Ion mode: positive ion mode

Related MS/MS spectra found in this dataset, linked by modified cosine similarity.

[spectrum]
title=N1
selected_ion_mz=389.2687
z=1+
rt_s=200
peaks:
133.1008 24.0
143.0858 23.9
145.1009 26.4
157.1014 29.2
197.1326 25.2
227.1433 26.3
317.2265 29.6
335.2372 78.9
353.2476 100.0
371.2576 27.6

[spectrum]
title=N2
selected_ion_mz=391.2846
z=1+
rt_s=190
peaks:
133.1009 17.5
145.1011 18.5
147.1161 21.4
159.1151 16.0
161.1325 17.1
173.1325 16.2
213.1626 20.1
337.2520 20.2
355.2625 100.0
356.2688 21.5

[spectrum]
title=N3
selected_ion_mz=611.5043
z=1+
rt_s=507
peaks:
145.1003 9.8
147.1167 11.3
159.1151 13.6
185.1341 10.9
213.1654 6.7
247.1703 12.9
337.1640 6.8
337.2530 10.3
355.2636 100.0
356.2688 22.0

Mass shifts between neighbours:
N3 = N2 +C16H28 (220.2198)
N2 = N1 +H2 (2.0159)

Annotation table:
N2: Neutral formula C24H40O5 ([M+H-H2O]+); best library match cholic acid, SMILES CC12CCC(O)CC1CC(O)C1C2CC(O)C2(C)C(C(C)CCC(=O)O)CCC12. Class: Steroids and steroid derivatives.
N3: Ion formula C40H67O4+; adduct and structure open. Likely class: Steroids and steroid derivatives.
N1: Ion formula C24H37O4+; adduct and structure open. Likely class: Steroids and steroid derivatives.
